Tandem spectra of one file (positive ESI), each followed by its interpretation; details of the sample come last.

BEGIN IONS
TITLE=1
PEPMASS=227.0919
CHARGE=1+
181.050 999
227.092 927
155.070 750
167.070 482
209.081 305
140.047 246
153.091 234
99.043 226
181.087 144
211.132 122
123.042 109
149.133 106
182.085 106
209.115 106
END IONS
Composition C11H15O5+; not identified further. It comes off at 144 s.

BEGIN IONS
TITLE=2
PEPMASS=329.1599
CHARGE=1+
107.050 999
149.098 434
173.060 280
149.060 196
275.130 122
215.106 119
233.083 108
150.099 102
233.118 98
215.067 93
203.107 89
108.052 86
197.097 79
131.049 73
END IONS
Likely formula C16H24O7 ([M+H]+, ion C16H25O7+). It comes off at 152 s.
Chance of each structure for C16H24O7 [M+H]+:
Rhododendrin, CC(CCc1ccc(O)cc1)OC1OC(CO)C(O)C(O)C1O (47%)
CC(O)CCc1ccc(OC2OC(CO)C(O)C(O)C2O)cc1 (10%)
none of these (43%)

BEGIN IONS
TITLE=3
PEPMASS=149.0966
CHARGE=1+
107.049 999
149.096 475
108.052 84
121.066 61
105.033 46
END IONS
Composition C10H13O+; not identified further. It comes off at 157 s.

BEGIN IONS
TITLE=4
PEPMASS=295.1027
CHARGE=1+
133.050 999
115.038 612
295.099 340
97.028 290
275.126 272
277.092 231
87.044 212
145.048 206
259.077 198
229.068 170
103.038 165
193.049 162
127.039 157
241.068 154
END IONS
Composition C11H19O9+; not identified further. It comes off at 159 s.

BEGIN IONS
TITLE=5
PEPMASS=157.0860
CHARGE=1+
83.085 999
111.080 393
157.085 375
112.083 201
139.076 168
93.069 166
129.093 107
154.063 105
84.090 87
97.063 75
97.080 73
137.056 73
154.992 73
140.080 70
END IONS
Composition C8H13O3+; not identified further. It comes off at 162 s.

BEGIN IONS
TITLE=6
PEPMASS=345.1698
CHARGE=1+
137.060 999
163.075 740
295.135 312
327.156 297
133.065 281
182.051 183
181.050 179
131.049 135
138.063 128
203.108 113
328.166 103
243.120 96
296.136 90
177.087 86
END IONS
Composition C20H25O5+; not identified further. Likely class: Dibenzylbutane lignans. It comes off at 183 s.

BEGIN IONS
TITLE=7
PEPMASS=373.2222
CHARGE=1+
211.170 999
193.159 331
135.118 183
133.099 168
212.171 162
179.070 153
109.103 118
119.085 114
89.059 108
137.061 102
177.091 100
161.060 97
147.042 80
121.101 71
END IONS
Likely formula C19H32O7 ([M+H]+, ion C19H33O7+). It comes off at 193 s.

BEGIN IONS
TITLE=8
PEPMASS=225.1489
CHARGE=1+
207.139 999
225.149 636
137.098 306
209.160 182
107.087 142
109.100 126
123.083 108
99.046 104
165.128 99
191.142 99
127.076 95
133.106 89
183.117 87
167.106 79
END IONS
Composition C13H21O3+; not identified further. It comes off at 193 s.

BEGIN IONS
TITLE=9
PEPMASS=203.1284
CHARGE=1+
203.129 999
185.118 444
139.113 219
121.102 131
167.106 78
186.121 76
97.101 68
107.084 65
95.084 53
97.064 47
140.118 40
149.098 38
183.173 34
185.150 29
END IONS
Likely formula C10H18O4 ([M+H]+, ion C10H19O4+). Likely class: Fatty Acyls. It comes off at 216 s.
Chance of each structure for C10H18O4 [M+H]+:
Sebacic acid, O=C(O)CCCCCCCCC(=O)O (48%)
none of these (52%)

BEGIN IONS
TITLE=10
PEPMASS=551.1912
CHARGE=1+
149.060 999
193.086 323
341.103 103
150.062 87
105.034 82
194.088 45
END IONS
Likely formula C30H30O10 ([M+H]+, ion C30H31O10+). Likely class: Benzene and substituted derivatives. It comes off at 368 s.
Chance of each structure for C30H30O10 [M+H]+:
O=C(OCCOCCOC(=O)c1ccccc1C(=O)OCCOCCOC(=O)c1ccccc1)c1ccccc1 (in silico) (22%)
none of these (78%)

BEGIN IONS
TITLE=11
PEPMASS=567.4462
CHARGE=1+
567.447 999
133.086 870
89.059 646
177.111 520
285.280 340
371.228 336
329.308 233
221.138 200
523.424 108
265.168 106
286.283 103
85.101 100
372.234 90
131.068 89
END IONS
Likely formula C30H62O9 ([M+H]+, ion C30H63O9+). Likely class: Organooxygen compounds. It comes off at 444 s.
Chance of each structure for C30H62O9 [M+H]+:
CCCCCCCCCCCCCCOCCOCCOCCOCCOCCOCCOCCOCCO (49%)
none of these (51%)

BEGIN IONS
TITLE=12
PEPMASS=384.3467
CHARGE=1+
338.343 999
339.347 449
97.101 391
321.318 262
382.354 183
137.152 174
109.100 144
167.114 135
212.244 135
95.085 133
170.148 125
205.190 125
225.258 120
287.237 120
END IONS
Composition C23H46NO3+; not identified further. It comes off at 476 s.

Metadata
Species: Homo sapiens
Acquired on: maXis (Bruker Daltonics maXis series)
Preparation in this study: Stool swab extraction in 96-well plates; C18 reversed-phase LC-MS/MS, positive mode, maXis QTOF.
Sample metadata: material: human stool
Title: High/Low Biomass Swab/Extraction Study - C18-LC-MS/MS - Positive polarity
Keywords: HighBiomass, LowBiomass
